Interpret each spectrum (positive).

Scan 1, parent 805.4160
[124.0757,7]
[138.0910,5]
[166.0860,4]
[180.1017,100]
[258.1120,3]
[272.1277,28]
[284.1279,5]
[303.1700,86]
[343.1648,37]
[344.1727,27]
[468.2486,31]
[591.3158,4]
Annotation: No confident match or formula. tR 317 s.

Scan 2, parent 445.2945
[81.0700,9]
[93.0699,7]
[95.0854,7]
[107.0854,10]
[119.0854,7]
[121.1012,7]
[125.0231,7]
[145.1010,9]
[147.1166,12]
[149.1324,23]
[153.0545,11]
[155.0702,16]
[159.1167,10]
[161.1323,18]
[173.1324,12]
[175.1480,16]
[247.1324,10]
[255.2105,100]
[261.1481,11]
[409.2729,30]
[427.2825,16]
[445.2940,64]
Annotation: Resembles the [M+H]+ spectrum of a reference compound (CC(C(=O)Oc1coc(CO)cc1=O)C1CCC2C3C(O)CC4CC(O)CCC4(C)C3CCC12C, m/z 489.2847); the precursor differs by -CO2. (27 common, 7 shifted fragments) So [M+H]+ of C27H40O5. The scaffold is a hypothesis. tR 318 s.
Assigned peaks: 445.2940 = C27H41O5+ precursor; 427.2825 = C27H39O4+ (loss of H2O); 409.2729 = C27H37O3+ (loss of 2 H2O); 261.1481 = C16H21O3+; 255.2105 = C19H27+; 247.1324 = C15H19O3+; 175.1480 = C13H19+; 173.1324 = C13H17+; 161.1323 = C12H17+; 159.1167 = C12H15+; 145.1010 = C11H13+; 125.0231 = C6H5O3+; 119.0854 = C9H11+; 107.0854 = C8H11+; 95.0854 = C7H11+; 93.0699 = C7H9+; 81.0700 = C6H9+

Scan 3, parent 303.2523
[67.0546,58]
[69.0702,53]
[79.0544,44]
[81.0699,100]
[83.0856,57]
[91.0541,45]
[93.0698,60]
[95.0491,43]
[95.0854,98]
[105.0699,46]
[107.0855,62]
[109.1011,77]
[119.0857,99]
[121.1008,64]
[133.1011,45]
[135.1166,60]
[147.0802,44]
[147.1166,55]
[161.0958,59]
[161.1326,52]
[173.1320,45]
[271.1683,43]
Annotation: Ion formula C17H35O4+; adduct and structure open. Another ion of the same compound would help confirm this. (p = 0.95). tR 323 s.
Assigned peaks: 161.1326 = C12H17+; 119.0857 = C9H11+; 109.1011 = C8H13+; 107.0855 = C8H11+; 105.0699 = C8H9+; 95.0854 = C7H11+; 95.0491 = C6H7O+; 93.0698 = C7H9+; 91.0541 = C7H7+; 83.0856 = C6H11+; 81.0699 = C6H9+; 79.0544 = C6H7+; 69.0702 = C5H9+; 67.0546 = C5H7+

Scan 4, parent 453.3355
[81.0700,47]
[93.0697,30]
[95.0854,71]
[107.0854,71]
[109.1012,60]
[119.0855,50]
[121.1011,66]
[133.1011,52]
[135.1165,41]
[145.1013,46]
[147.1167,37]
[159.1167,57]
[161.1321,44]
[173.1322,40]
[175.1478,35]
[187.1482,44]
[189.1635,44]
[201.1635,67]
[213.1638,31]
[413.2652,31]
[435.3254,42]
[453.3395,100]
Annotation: Unknown. tR 327 s.

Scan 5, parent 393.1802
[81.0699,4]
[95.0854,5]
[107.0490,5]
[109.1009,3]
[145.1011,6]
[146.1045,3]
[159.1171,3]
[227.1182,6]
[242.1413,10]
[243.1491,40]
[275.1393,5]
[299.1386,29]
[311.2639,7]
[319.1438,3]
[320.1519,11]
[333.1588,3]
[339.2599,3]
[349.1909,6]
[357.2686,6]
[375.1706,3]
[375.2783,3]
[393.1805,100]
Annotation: Ion formula C23H25N2O4+; adduct and structure open. (p = 0.96). tR 328 s.
Assigned peaks: 393.1805 = C23H25N2O4+ precursor; 375.1706 = C23H23N2O3+ (loss of H2O); 349.1909 = C22H25N2O2+ (loss of CO2); 333.1588 = C21H21N2O2+ (loss of C2H4O2); 320.1519 = C20H20N2O2+•; 319.1438 = C20H19N2O2+ (loss of C3H6O2); 299.1386 = C17H19N2O3+ (loss of C6H6O); 275.1393 = C15H19N2O3+; 243.1491 = C15H19N2O+; 242.1413 = C15H18N2O+•; 227.1182 = C14H15N2O+; 159.1171 = C12H15+; 145.1011 = C11H13+; 109.1009 = C8H13+; 107.0490 = C7H7O+; 95.0854 = C7H11+; 81.0699 = C6H9+

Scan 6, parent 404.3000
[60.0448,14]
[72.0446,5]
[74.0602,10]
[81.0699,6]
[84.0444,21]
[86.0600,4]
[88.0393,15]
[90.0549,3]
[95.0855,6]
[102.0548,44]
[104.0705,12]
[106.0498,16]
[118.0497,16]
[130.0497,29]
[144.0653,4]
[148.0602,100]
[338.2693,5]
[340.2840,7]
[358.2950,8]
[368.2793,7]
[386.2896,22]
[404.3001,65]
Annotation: Likely formula C21H41NO6 ([M+H]+, ion C21H42NO6+). (p = 0.98). tR 334 s.
Assigned peaks: 404.3001 = C21H42NO6+ precursor; 386.2896 = C21H40NO5+ (loss of H2O); 368.2793 = C21H38NO4+ (loss of 2 H2O); 358.2950 = C20H40NO4+ (loss of CH2O2); 340.2840 = C20H38NO3+ (loss of CH2O2 + H2O); 338.2693 = C20H36NO3+ (loss of CH6O3); 148.0602 = C5H10NO4+; 130.0497 = C5H8NO3+; 118.0497 = C4H8NO3+; 106.0498 = C3H8NO3+; 104.0705 = C4H10NO2+; 102.0548 = C4H8NO2+; 95.0855 = C7H11+; 88.0393 = C3H6NO2+; 86.0600 = C4H8NO+; 84.0444 = C4H6NO+; 81.0699 = C6H9+; 74.0602 = C3H8NO+; 72.0446 = C3H6NO+; 60.0448 = C2H6NO+

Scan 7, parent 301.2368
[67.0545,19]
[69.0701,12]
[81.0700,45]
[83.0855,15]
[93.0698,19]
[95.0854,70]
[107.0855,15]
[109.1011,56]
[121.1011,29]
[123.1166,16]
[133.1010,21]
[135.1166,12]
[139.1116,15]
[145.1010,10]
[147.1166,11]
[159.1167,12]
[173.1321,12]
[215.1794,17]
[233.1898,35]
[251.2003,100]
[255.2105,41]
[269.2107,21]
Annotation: Likely formula C17H32O4 ([M+H]+, ion C17H33O4+). Class: Fatty Acyls. (p = 0.97). tR 334 s.
Assigned peaks: 269.2107 = C16H29O3+ (loss of CH4O); 251.2003 = C16H27O2+ (loss of CH6O2); 233.1898 = C16H25O+ (loss of CH8O3); 215.1794 = C16H23+ (loss of CH10O4); 159.1167 = C12H15+; 145.1010 = C11H13+; 139.1116 = C9H15O+; 109.1011 = C8H13+; 107.0855 = C8H11+; 95.0854 = C7H11+; 93.0698 = C7H9+; 83.0855 = C6H11+; 81.0700 = C6H9+; 69.0701 = C5H9+; 67.0545 = C5H7+
Chance of each structure for C17H32O4 [M+H]+: methyl 16-hydroxy-9-oxohexadecanoate, COC(=O)CCCCCCCC(=O)CCCCCCCO: 49%; methyl 16-hydroxy-8-oxohexadecanoate, COC(=O)CCCCCCC(=O)CCCCCCCCO: 5%; something else: 46%

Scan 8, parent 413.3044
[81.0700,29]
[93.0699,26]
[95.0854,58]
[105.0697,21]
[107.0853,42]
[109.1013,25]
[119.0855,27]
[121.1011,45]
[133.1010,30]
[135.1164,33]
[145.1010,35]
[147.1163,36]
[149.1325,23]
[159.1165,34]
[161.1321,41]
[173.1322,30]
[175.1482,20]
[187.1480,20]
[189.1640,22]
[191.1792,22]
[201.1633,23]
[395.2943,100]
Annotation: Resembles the [M+H-H2O]+ spectrum of Asiatic Acid (CC1CCC2(C(=O)O)CCC3(C)C(=CCC4C5(C)CC(O)C(O)C(C)(CO)C5CCC43C)C2C1C, m/z 471.3469); the precursor differs by -C3H6O. 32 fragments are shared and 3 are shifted. Ion formula C27H41O3+. Treat the relationship as a lead only. tR 337 s.
Assigned peaks: 395.2943 = C27H39O2+ (loss of H2O); 201.1633 = C15H21+; 191.1792 = C14H23+; 189.1640 = C14H21+; 187.1480 = C14H19+; 175.1482 = C13H19+; 173.1322 = C13H17+; 161.1321 = C12H17+; 159.1165 = C12H15+; 145.1010 = C11H13+; 119.0855 = C9H11+; 109.1013 = C8H13+; 107.0853 = C8H11+; 105.0697 = C8H9+; 95.0854 = C7H11+; 93.0699 = C7H9+; 81.0700 = C6H9+

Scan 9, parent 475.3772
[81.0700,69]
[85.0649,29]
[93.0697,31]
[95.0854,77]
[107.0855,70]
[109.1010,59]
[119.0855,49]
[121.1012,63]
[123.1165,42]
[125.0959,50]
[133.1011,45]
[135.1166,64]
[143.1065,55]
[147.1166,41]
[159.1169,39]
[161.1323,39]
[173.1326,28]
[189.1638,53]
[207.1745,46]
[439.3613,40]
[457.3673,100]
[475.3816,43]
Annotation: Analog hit: Panaxadiol | CC1(C)CCCC(C)(C2CCC3(C)C2C(O)CC2C4(C)CCC(O)C(C)(C)C4CCC23C)O1 | [M+H-H2O]+ | delta +31.9898 | +O2. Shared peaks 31, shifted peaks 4. Ion formula C30H51O4+. Most simply two more oxygens, position undetermined. The formula is firmer than the structure. tR 337 s.
Assigned peaks: 475.3816 = C30H51O4+ precursor; 457.3673 = C30H49O3+ (loss of H2O); 207.1745 = C14H23O+; 189.1638 = C14H21+; 173.1326 = C13H17+; 161.1323 = C12H17+; 159.1169 = C12H15+; 143.1065 = C8H15O2+; 119.0855 = C9H11+; 109.1010 = C8H13+; 107.0855 = C8H11+; 95.0854 = C7H11+; 93.0697 = C7H9+; 81.0700 = C6H9+

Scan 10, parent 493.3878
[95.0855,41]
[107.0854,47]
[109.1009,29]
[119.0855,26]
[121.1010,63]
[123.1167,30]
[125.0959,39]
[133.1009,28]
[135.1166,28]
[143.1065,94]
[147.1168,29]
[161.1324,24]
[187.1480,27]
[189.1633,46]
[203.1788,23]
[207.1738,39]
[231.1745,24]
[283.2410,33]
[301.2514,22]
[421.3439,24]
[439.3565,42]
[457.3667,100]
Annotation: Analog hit: Panaxatriol | CC1(C)CCCC(C)(C2CCC3(C)C2C(O)CC2C4(C)CCC(O)C(C)(C)C4C(O)CC23C)O1 | [M+H]+ | delta +15.9949 | +O. (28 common, 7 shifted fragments) Likely C30H52O5, observed as [M+H]+. The link is tentative. tR 339 s.
Assigned peaks: 457.3667 = C30H49O3+ (loss of 2 H2O); 439.3565 = C30H47O2+ (loss of 3 H2O); 231.1745 = C16H23O+; 207.1738 = C14H23O+; 203.1788 = C15H23+; 189.1633 = C14H21+; 187.1480 = C14H19+; 161.1324 = C12H17+; 143.1065 = C8H15O2+; 125.0959 = C8H13O+; 119.0855 = C9H11+; 109.1009 = C8H13+; 107.0854 = C8H11+; 95.0855 = C7H11+

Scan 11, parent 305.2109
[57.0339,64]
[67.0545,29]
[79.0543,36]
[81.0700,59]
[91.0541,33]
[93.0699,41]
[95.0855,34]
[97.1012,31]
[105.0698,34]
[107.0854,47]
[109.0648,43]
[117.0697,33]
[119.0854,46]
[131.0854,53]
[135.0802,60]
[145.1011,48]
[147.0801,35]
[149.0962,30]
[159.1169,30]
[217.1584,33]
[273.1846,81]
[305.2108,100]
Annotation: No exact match. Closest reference: FA 20:4;O ([M+H-H2O]+ 303.2319), shifted by +1.9793 (+O -CH2). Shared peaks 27, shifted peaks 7. That gives C19H29O3+. Treat the relationship as a lead only. tR 341 s.
Assigned peaks: 305.2108 = C19H29O3+ precursor; 159.1169 = C12H15+; 149.0962 = C10H13O+; 147.0801 = C10H11O+; 145.1011 = C11H13+; 135.0802 = C9H11O+; 131.0854 = C10H11+; 119.0854 = C9H11+; 117.0697 = C9H9+; 109.0648 = C7H9O+; 107.0854 = C8H11+; 105.0698 = C8H9+; 95.0855 = C7H11+; 93.0699 = C7H9+; 91.0541 = C7H7+; 81.0700 = C6H9+; 79.0543 = C6H7+; 67.0545 = C5H7+; 57.0339 = C3H5O+

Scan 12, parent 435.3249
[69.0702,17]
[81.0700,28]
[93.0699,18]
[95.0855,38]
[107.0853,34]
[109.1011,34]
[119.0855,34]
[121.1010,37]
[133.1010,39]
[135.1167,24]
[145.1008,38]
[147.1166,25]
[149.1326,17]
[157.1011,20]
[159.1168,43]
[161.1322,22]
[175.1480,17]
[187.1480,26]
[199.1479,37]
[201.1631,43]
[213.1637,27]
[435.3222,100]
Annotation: Not annotated. tR 342 s.

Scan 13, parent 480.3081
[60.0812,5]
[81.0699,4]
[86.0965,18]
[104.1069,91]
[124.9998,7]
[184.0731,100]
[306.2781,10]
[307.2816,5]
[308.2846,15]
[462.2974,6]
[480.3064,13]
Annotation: lysophosphatidylcholine; LPC 15:1; C23H46NO7P; [M+H]+. The chain is known only by its carbons and double bonds. tR 344 s.
Assigned peaks: 480.3064 = C23H47NO7P+ precursor; 462.2974 = C23H45NO6P+ (loss of H2O); 306.2781 = C20H36NO+; 184.0731 = C5H15NO4P+; 124.9998 = C2H6O4P+; 104.1069 = C5H14NO+; 86.0965 = C5H12N+; 60.0812 = C3H10N+

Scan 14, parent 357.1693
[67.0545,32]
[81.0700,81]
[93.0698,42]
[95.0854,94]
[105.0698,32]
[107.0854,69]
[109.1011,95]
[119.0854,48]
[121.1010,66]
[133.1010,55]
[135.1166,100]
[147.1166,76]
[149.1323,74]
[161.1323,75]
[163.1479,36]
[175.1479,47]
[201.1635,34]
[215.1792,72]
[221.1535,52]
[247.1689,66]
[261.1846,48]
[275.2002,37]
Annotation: Precursor ion composition C21H25O5+; no structure assigned. tR 345 s.
Assigned peaks: 221.1535 = C14H21O2+; 201.1635 = C15H21+; 175.1479 = C13H19+; 163.1479 = C12H19+; 161.1323 = C12H17+; 119.0854 = C9H11+; 109.1011 = C8H13+; 107.0854 = C8H11+; 105.0698 = C8H9+; 95.0854 = C7H11+; 93.0698 = C7H9+; 81.0700 = C6H9+; 67.0545 = C5H7+

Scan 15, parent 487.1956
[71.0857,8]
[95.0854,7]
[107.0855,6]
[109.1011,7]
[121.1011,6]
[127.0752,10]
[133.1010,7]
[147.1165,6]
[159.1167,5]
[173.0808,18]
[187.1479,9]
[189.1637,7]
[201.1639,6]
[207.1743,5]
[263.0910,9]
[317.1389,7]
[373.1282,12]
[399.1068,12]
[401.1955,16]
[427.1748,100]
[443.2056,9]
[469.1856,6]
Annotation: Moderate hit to 3-Hydroxyphysodic acid, c1c(O)c(C(=O)O)c(CCCCC)c2c1OC(=O)c1c(CC(=O)CCCCC)cc(O)c(O)c1O2; C26H30O9 as [M+H]+. The formula is firmer than the structure. (Depsides and depsidones). tR 350 s.
Assigned peaks: 469.1856 = C26H29O8+ (loss of H2O); 443.2056 = C25H31O7+ (loss of CO2); 427.1748 = C24H27O7+ (loss of C2H4O2); 401.1955 = C23H29O6+ (loss of C3H2O3); 399.1068 = C21H19O8+ (loss of C5H12O); 373.1282 = C20H21O7+; 317.1389 = C18H21O5+; 263.0910 = C14H15O5+; 107.0855 = C8H11+; 95.0854 = C7H11+; 71.0857 = C5H11+

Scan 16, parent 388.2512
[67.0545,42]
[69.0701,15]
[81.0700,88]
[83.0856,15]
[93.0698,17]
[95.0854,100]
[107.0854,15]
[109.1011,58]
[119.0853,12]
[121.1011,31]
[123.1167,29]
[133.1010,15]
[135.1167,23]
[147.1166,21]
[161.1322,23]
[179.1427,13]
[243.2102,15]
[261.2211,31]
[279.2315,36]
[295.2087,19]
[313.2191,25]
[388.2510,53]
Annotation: Best ion formula, uncertain: C20H38NO4S+. (p = 0.53). tR 355 s.
Assigned peaks: 388.2510 = C20H38NO4S+ precursor; 313.2191 = C18H33O2S+ (loss of C2H5NO2); 295.2087 = C18H31OS+ (loss of C2H7NO3); 279.2315 = C18H31O2+; 261.2211 = C18H29O+; 243.2102 = C18H27+; 179.1427 = C12H19O+; 161.1322 = C12H17+; 119.0853 = C9H11+; 109.1011 = C8H13+; 107.0854 = C8H11+; 95.0854 = C7H11+; 93.0698 = C7H9+; 83.0856 = C6H11+; 81.0700 = C6H9+; 69.0701 = C5H9+; 67.0545 = C5H7+

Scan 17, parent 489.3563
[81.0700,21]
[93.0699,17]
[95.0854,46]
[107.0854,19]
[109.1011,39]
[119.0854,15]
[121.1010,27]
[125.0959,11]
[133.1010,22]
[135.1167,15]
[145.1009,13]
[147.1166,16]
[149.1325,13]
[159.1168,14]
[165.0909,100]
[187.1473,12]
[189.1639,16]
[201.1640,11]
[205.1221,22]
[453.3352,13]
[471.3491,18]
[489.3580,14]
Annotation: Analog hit: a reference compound | CC(=CCCC(C)C1CCC2(C)C3=CCC4C(C)(C)C(=O)CCC4(C)C3CCC12C)C(=O)O | [M+H]+ | delta +34.0055 | +H2O2. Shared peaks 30, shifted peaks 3. Formula C30H48O5, [M+H]+. The scaffold is a hypothesis. tR 358 s.
Assigned peaks: 489.3580 = C30H49O5+ precursor; 205.1221 = C13H17O2+; 201.1640 = C15H21+; 189.1639 = C14H21+; 187.1473 = C14H19+; 165.0909 = C10H13O2+; 159.1168 = C12H15+; 145.1009 = C11H13+; 119.0854 = C9H11+; 109.1011 = C8H13+; 107.0854 = C8H11+; 95.0854 = C7H11+; 93.0699 = C7H9+; 81.0700 = C6H9+

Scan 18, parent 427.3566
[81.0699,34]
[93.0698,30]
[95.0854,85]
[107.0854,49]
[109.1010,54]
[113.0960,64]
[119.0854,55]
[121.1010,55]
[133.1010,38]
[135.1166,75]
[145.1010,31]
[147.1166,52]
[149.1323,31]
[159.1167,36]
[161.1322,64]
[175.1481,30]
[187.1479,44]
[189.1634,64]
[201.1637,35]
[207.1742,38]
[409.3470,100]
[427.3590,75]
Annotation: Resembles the [M+H-H2O]+ spectrum of 24-oxocholesterol (LMST01010133) (CC(C)C(=O)CCC(C)C1CCC2C3CC=C4CC(O)CCC4(C)C3CCC12C, m/z 383.3308); the precursor differs by +C2H4O. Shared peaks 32, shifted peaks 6. Ion formula C29H47O2+. The scaffold is a hypothesis. tR 365 s.
Assigned peaks: 427.3590 = C29H47O2+ precursor; 409.3470 = C29H45O+ (loss of H2O); 207.1742 = C14H23O+; 201.1637 = C15H21+; 189.1634 = C14H21+; 187.1479 = C14H19+; 175.1481 = C13H19+; 161.1322 = C12H17+; 159.1167 = C12H15+; 145.1010 = C11H13+; 119.0854 = C9H11+; 113.0960 = C7H13O+; 109.1010 = C8H13+; 107.0854 = C8H11+; 95.0854 = C7H11+; 93.0698 = C7H9+; 81.0699 = C6H9+

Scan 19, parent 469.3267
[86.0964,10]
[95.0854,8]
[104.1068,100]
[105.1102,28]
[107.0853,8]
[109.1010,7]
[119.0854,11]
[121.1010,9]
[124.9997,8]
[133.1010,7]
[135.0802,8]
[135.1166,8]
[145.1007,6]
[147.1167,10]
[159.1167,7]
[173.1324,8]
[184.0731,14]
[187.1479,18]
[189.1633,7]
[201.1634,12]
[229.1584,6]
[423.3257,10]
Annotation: Formula only (level 4): C25H44N2O6, [M+H]+. tR 367 s.
Assigned peaks: 229.1584 = C16H21O+; 201.1634 = C15H21+; 189.1633 = C14H21+; 187.1479 = C14H19+; 184.0731 = C9H12O4+•; 173.1324 = C13H17+; 159.1167 = C12H15+; 145.1007 = C11H13+; 135.0802 = C9H11O+; 119.0854 = C9H11+; 109.1010 = C8H13+; 107.0853 = C8H11+; 104.1068 = C5H14NO+; 95.0854 = C7H11+; 86.0964 = C5H12N+

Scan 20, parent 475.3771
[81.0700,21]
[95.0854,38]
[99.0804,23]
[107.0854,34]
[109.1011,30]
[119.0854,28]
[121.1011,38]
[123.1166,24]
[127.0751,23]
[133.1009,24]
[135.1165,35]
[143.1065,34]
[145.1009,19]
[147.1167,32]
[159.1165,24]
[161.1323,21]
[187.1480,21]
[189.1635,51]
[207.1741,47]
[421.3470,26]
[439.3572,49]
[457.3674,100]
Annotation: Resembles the [M+H]+ spectrum of Panaxadiol (CC1(C)CCCC(C)(C2CCC3(C)C2C(O)CC2C4(C)CCC(O)C(C)(C)C4CCC23C)O1, m/z 461.3989); the precursor differs by +O -H2. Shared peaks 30, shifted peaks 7. Formula C30H50O4, [M+H]+. Reads as CH2 oxidized to a carbonyl. Treat the relationship as a lead only. tR 370 s.
Assigned peaks: 457.3674 = C30H49O3+ (loss of H2O); 439.3572 = C30H47O2+ (loss of 2 H2O); 421.3470 = C30H45O+ (loss of 3 H2O); 207.1741 = C14H23O+; 189.1635 = C14H21+; 187.1480 = C14H19+; 161.1323 = C12H17+; 159.1165 = C12H15+; 145.1009 = C11H13+; 119.0854 = C9H11+; 109.1011 = C8H13+; 107.0854 = C8H11+; 99.0804 = C6H11O+; 95.0854 = C7H11+; 81.0700 = C6H9+

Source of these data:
Source given for the study: environmental samples
Acquired on: Q Exactive
Method: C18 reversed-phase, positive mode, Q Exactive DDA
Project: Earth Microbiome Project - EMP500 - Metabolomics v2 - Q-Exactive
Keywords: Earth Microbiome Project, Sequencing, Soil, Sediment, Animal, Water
